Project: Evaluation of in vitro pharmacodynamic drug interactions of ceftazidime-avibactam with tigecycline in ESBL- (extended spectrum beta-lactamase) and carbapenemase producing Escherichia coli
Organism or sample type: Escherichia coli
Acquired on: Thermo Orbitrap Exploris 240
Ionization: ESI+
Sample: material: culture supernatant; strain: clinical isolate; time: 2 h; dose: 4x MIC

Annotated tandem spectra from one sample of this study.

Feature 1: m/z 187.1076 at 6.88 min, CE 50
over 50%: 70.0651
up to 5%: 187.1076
Composition C8H15N2O3+; not identified further. Possibly formed in the source.
Fragment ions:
- 187.1076 C8H15N2O3+ (precursor)
- 70.0651 C4H8N+

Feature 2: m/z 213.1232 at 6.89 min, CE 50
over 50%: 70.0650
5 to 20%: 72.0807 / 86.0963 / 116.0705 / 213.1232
Composition C10H17N2O3+; not identified further.
Fragment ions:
- 213.1232 C10H17N2O3+ (precursor)
- 116.0705 C5H10NO2+ (loss of C5H7NO)
- 86.0963 C5H12N+
- 72.0807 C4H10N+
- 70.0650 C4H8N+

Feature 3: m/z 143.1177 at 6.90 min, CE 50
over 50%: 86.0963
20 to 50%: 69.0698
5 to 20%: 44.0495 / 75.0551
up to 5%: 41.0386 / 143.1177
Composition C7H15N2O+; not identified further. Likely class: Carboxylic acids and derivatives.
Fragment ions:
- 143.1177 C7H15N2O+ (precursor)
- 86.0963 C5H12N+ (loss of C2H3NO)
- 75.0551 C2H7N2O+ (loss of C5H8)
- 69.0698 C5H9+ (loss of C2H6N2O)
- 44.0495 C2H6N+ (loss of C5H9NO)
- 41.0386 C3H5+

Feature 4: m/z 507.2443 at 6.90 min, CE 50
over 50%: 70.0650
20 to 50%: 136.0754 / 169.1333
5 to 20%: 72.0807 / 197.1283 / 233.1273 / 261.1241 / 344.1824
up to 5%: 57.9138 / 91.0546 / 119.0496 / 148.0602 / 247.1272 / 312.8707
C24H35N4O8+; most likely C24H34N4O8 as [M+H]+. No structure assigned. Likely class: Polypeptides.
Fragment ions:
- 261.1241 C14H17N2O3+
- 233.1273 C13H17N2O2+
- 197.1283 C10H17N2O2+
- 169.1333 C9H17N2O+
- 148.0602 C5H10NO4+
- 136.0754 C8H10NO+
- 91.0546 C7H7+
- 72.0807 C4H10N+
- 70.0650 C4H8N+
Structure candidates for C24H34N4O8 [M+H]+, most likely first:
- CC(C)C(NC(=O)C1CCCN1C(=O)C(N)Cc1ccc(O)cc1)C(=O)NC(CCC(=O)O)C(=O)O (in silico) 0.21
- not listed 0.79

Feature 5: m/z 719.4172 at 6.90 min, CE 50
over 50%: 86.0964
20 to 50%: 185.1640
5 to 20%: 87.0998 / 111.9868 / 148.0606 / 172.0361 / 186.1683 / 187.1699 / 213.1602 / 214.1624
Composition C32H59N6O12+; not identified further.
Fragment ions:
- 213.1602 C11H21N2O2+
- 185.1640 C10H21N2O+
- 148.0606 C5H10NO4+
- 86.0964 C5H12N+
Structure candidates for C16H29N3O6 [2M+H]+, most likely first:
- Leu-Val-Glu, CC(C)CC(N)C(=O)NC(C(=O)NC(CCC(=O)O)C(=O)O)C(C)C 0.13
- Ile-Val-Glu, CCC(C)C(N)C(=O)NC(C(=O)NC(CCC(=O)O)C(=O)O)C(C)C 0.05
- not listed 0.82

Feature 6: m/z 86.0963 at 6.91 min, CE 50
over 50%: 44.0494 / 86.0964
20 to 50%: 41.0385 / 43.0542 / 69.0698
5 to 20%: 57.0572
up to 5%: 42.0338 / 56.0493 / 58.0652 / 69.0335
Composition C5H12N+; not identified further. Possibly formed in the source.
Fragment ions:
- 86.0964 C5H12N+ (precursor)
- 69.0698 C5H9+ (loss of NH3)
- 44.0494 C2H6N+ (loss of C3H6)
- 43.0542 C3H7+ (loss of C2H5N)
- 42.0338 C2H4N+ (loss of C3H8)
- 41.0385 C3H5+ (loss of C2H7N)

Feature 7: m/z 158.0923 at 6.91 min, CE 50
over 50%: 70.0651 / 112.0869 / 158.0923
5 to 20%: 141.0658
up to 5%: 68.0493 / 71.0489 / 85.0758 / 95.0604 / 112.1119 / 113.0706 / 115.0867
Composition C6H12N3O2+; not identified further. Likely class: Carboxylic acids and derivatives.
Fragment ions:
- 158.0923 C6H12N3O2+ (precursor)
- 141.0658 C6H9N2O2+ (loss of NH3)
- 112.0869 C5H10N3+ (loss of CH2O2)
- 95.0604 C5H7N2+ (loss of CH5NO2)
- 71.0489 C4H7O+ (loss of C2H5N3O)
- 70.0651 C4H8N+ (loss of C2H4N2O2)

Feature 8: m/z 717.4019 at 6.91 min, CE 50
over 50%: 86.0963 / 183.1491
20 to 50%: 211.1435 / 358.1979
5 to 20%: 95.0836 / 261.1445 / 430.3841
Unassigned.

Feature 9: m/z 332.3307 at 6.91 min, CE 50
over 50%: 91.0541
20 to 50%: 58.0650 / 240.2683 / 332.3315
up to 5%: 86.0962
Benzyl-dimethyl-tetradecylammonium, CCCCCCCCCCCCCC[N+](C)(C)Cc1ccccc1 or a close isomer (C23H42N, [M]+).
Fragment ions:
- 332.3315 C23H42N+ (precursor)
- 240.2683 C16H34N+ (loss of C7H8)
- 91.0541 C7H7+
- 58.0650 C3H8N+
Structure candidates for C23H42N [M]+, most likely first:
- Benzyl-dimethyl-tetradecylammonium, CCCCCCCCCCCCCC[N+](C)(C)Cc1ccccc1 0.96
- not listed 0.04

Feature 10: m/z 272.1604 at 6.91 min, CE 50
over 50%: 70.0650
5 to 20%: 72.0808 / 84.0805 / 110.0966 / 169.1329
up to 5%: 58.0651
C12H22N3O4+; most likely C12H21N3O4 as [M+H]+. No structure assigned.
Fragment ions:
- 169.1329 C9H17N2O+
- 110.0966 C7H12N+
- 84.0805 C5H10N+
- 72.0808 C4H10N+
- 70.0650 C4H8N+
- 58.0651 C3H8N+
Structure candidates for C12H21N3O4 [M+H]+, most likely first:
- Pro-Val-Gly, CC(C)C(NC(=O)C1CCCN1)C(=O)NCC(=O)O 0.30
- Pro-Gly-Val, CC(C)C(NC(=O)CNC(=O)C1CCCN1)C(=O)O 0.04
- not listed 0.66

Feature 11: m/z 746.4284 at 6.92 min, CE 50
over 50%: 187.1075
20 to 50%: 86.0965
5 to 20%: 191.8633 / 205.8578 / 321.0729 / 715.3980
Not annotated.

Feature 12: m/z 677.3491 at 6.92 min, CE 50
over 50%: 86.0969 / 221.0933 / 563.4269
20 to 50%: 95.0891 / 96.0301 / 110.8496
No confident match or formula.

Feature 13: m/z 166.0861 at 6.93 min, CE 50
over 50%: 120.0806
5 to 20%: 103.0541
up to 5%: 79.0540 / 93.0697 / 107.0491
Phenylalanine, C9H11NO2, [M+H]+, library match (level 2). SMILES NC(Cc1ccccc1)C(=O)O.
Fragment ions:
- 120.0806 C8H10N+ (loss of CH2O2)
- 107.0491 C7H7O+ (loss of C2H5NO)
- 103.0541 C8H7+ (loss of CH5NO2)
- 93.0697 C7H9+ (loss of C2H3NO2)
- 79.0540 C6H7+ (loss of C3H5NO2)

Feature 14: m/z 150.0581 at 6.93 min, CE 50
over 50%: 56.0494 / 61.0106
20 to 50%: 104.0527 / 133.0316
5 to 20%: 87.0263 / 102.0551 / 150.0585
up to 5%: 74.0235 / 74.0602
Putatively Methionine (C5H11NO2S, [M+H]+): CSCCC(N)C(=O)O.
Fragment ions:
- 150.0585 C5H12NO2S+ (precursor)
- 133.0316 C5H9O2S+ (loss of NH3)
- 104.0527 C4H10NS+ (loss of CH2O2)
- 102.0551 C4H8NO2+ (loss of CH4S)
- 87.0263 C4H7S+ (loss of CH5NO2)
- 74.0602 C3H8NO+ (loss of C2H4OS)
- 74.0235 C2H4NO2+ (loss of C3H8S)
- 61.0106 C2H5S+ (loss of C3H7NO2)
- 56.0494 C3H6N+ (loss of C2H6O2S)

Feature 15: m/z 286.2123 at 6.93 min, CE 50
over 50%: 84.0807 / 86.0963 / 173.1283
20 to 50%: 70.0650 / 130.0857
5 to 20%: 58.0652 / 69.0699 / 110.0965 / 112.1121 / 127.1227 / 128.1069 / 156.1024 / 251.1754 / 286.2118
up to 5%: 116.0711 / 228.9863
Ion formula probably C14H28N3O3+.
Fragment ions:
- 286.2118 C14H28N3O3+ (precursor)
- 251.1754 C14H23N2O2+ (loss of H2O + NH3)
- 173.1283 C8H17N2O2+
- 156.1024 C8H14NO2+
- 130.0857 C6H12NO2+
- 128.1069 C7H14NO+
- 127.1227 C7H15N2+
- 116.0711 C5H10NO2+
- 112.1121 C7H14N+
- 110.0965 C7H12N+
- 86.0963 C5H12N+
- 84.0807 C5H10N+
- 70.0650 C4H8N+
- 69.0699 C5H9+
- 58.0652 C3H8N+

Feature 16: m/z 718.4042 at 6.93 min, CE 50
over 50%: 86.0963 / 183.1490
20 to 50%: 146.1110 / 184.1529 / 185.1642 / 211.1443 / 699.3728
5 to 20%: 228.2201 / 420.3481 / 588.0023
No annotation.

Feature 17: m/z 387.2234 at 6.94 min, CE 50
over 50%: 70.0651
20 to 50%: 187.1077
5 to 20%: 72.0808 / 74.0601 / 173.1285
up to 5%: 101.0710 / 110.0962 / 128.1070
C17H31N4O6+; most likely C17H30N4O6 as [M+H]+. No structure assigned.
Fragment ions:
- 187.1077 C8H15N2O3+
- 173.1285 C8H17N2O2+
- 101.0710 C4H9N2O+
- 74.0601 C3H8NO+
- 72.0808 C4H10N+
- 70.0651 C4H8N+
Structure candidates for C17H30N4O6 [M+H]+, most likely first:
- CC(NC(=O)C1CCCN1C(=O)C(NC(=O)C(N)C(C)O)C(C)C)C(=O)O (in silico) 0.18
- CC(C)C(NC(=O)C(N)C(C)O)C(=O)N1CCCC1C(=O)N(C)CC(=O)O 0.06
- not listed 0.76

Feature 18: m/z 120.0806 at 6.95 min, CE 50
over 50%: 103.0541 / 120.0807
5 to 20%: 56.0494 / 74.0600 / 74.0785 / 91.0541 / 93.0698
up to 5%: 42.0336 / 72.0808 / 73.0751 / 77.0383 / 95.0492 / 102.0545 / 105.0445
Composition C8H10N+; not identified further. Possibly formed in the source.
Fragment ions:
- 120.0807 C8H10N+ (precursor)
- 103.0541 C8H7+ (loss of NH3)
- 93.0698 C7H9+ (loss of HCN)
- 91.0541 C7H7+ (loss of CH3N)
- 77.0383 C6H5+ (loss of C2H5N)
- 56.0494 C3H6N+ (loss of C5H4)

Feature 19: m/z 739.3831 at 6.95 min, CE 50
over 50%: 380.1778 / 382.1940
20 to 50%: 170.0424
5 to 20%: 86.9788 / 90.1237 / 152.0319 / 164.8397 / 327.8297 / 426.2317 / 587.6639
No confident match or formula.

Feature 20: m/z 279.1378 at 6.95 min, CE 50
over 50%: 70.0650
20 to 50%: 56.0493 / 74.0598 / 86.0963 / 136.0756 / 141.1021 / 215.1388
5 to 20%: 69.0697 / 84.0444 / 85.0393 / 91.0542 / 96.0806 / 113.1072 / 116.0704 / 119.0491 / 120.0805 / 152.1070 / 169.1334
C11H23N2O4S+; most likely C11H22N2O4S as [M+H]+. No structure assigned. Likely class: Carboxylic acids and derivatives.
Fragment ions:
- 215.1388 C10H19N2O3+ (loss of CH4OS)
- 169.1334 C9H17N2O+
- 152.1070 C9H14NO+
- 141.1021 C7H13N2O+
- 136.0756 C8H10NO+
- 120.0805 C8H10N+
- 119.0491 C8H7O+
- 116.0704 C5H10NO2+
- 113.1072 C6H13N2+
- 96.0806 C6H10N+
- 91.0542 C7H7+
- 86.0963 C5H12N+
- 85.0393 C3H5N2O+
- 84.0444 C4H6NO+
- 74.0598 C3H8NO+
- 70.0650 C4H8N+
- 69.0697 C5H9+
- 56.0493 C3H6N+

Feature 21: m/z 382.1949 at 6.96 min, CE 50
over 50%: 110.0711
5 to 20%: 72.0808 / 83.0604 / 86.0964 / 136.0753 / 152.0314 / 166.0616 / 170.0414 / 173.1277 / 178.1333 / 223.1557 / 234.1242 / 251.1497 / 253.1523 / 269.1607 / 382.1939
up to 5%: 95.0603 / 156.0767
C16H29N3NaO6+; most likely C16H29N3O6 as [M+Na]+. No structure assigned.
Fragment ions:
- 382.1939 C16H29N3NaO6+ (precursor)
- 253.1523 C11H22N2NaO3+
- 251.1497 C11H23O6+
- 178.1333 C10H16N3+
- 173.1277 C8H17N2O2+
- 166.0616 C7H8N3O2+
- 152.0314 C5H7NNaO3+
- 136.0753 C8H10NO+
- 110.0711 C5H8N3+
- 95.0603 C5H7N2+
- 86.0964 C5H12N+
- 83.0604 C4H7N2+
- 72.0808 C4H10N+
Structure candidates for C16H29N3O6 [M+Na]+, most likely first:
- Ile-Val-Glu, CCC(C)C(N)C(=O)NC(C(=O)NC(CCC(=O)O)C(=O)O)C(C)C 0.14
- Leu-Val-Glu, CC(C)CC(N)C(=O)NC(C(=O)NC(CCC(=O)O)C(=O)O)C(C)C 0.09
- not listed 0.77

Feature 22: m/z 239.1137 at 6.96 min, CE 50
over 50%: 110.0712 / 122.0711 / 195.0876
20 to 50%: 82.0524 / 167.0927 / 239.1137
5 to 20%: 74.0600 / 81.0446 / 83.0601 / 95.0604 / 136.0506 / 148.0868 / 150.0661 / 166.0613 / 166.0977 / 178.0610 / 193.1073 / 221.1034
C10H15N4O3+; most likely C10H14N4O3 as [M+H]+. No structure assigned. Likely class: Carboxylic acids and derivatives.
Fragment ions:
- 239.1137 C10H15N4O3+ (precursor)
- 221.1034 C10H13N4O2+ (loss of H2O)
- 195.0876 C8H11N4O2+ (loss of C2H4O)
- 193.1073 C9H13N4O+ (loss of CH2O2)
- 178.0610 C8H8N3O2+ (loss of C2H7NO)
- 167.0927 C7H11N4O+ (loss of C3H4O2)
- 166.0977 C8H12N3O+ (loss of C2H3NO2)
- 166.0613 C7H8N3O2+ (loss of C3H7NO)
- 150.0661 C7H8N3O+ (loss of C3H7NO2)
- 148.0868 C8H10N3+ (loss of C2H5NO3)
- 136.0506 C6H6N3O+
- 122.0711 C6H8N3+
- 110.0712 C5H8N3+
- 95.0604 C5H7N2+
- 83.0601 C4H7N2+
- 81.0446 C4H5N2+
- 74.0600 C3H8NO+
Structure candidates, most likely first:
- CC(O)C1NC(=O)C(Cc2cnc[nH]2)NC1=O as [M+H]+ (in silico) 0.13
- Thr-His, CC(O)C(N)C(=O)NC(Cc1cnc[nH]1)C(=O)O as [M+H-H2O]+ 0.10
- not listed 0.77

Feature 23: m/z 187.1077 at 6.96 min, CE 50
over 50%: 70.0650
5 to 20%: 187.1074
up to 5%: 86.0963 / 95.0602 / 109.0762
Composition C8H15N2O3+; not identified further. Possibly formed in the source.
Fragment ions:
- 187.1074 C8H15N2O3+ (precursor)
- 70.0650 C4H8N+

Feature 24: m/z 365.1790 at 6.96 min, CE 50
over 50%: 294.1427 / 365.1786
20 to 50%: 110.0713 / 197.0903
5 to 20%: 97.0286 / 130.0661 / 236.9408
C15H26N4NaO5+; most likely C15H26N4O5 as [M+Na]+. No structure assigned.
Fragment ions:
- 365.1786 C15H26N4NaO5+ (precursor)
- 294.1427 C12H21N3NaO4+ (loss of C3H5NO)
- 197.0903 C7H14N2NaO3+
- 110.0713 C5H8N3+
- 97.0286 C5H5O2+
Structure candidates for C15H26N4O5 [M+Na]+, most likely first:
- CC(NC(=O)C1CCCN1C(=O)C(NC(=O)CN)C(C)C)C(=O)O (in silico) 0.05
- CC(NC(=O)C1CCCN1C(=O)CNC(=O)C(N)C(C)C)C(=O)O (in silico) 0.05
- not listed 0.90

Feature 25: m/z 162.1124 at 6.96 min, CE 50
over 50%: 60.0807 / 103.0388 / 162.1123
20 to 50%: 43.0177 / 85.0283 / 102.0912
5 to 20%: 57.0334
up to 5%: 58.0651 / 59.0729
Composition C7H16NO3+; not identified further.
Fragment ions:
- 162.1123 C7H16NO3+ (precursor)
- 103.0388 C4H7O3+ (loss of C3H9N)
- 102.0912 C5H12NO+ (loss of C2H4O2)
- 85.0283 C4H5O2+ (loss of C3H11NO)
- 60.0807 C3H10N+
- 57.0334 C3H5O+
- 43.0177 C2H3O+

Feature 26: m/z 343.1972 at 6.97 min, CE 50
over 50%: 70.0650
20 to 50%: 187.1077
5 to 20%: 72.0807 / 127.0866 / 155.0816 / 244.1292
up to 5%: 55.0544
C15H27N4O5+; most likely C15H26N4O5 as [M+H]+. No structure assigned. Likely class: Polypeptides.
Fragment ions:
- 244.1292 C10H18N3O4+ (loss of C5H9NO)
- 187.1077 C8H15N2O3+
- 155.0816 C7H11N2O2+
- 127.0866 C6H11N2O+
- 72.0807 C4H10N+
- 70.0650 C4H8N+
Structure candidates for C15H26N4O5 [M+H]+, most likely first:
- CC(NC(=O)C1CCCN1C(=O)CNC(=O)C(N)C(C)C)C(=O)O (in silico) 0.23
- not listed 0.77

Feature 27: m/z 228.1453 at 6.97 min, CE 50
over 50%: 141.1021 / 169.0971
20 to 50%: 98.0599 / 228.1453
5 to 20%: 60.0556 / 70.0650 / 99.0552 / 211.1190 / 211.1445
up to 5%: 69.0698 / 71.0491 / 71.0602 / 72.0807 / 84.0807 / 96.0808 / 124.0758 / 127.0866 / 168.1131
C9H18N5O2+; most likely C9H17N5O2 as [M+H]+. No structure assigned.
Fragment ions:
- 228.1453 C9H18N5O2+ (precursor)
- 211.1190 C9H15N4O2+ (loss of NH3)
- 169.0971 C8H13N2O2+ (loss of CH5N3)
- 141.1021 C7H13N2O+ (loss of C2H5N3O)
- 99.0552 C4H7N2O+
- 98.0599 C5H8NO+
- 96.0808 C6H10N+
- 84.0807 C5H10N+
- 72.0807 C4H10N+
- 70.0650 C4H8N+
Structure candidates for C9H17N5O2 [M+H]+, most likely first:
- CC1NC(=O)C(CCCNC(=N)N)NC1=O (in silico) 0.15
- not listed 0.85

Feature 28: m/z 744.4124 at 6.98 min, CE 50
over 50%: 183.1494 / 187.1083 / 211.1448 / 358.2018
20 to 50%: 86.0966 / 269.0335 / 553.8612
Unknown.

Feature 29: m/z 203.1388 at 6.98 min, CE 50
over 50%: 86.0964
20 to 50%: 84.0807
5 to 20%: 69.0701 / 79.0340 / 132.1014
C9H19N2O3+; most likely C9H18N2O3 as [M+H]+. No structure assigned. Likely class: Carboxylic acids and derivatives.
Fragment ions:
- 132.1014 C6H14NO2+ (loss of C3H5NO)
- 86.0964 C5H12N+
- 84.0807 C5H10N+
- 69.0701 C5H9+
Structure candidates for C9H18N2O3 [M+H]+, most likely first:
- Ala-Ile, CCC(C)C(NC(=O)C(C)N)C(=O)O 0.24
- Ala-Leu, CC(C)CC(NC(=O)C(C)N)C(=O)O 0.04
- not listed 0.72
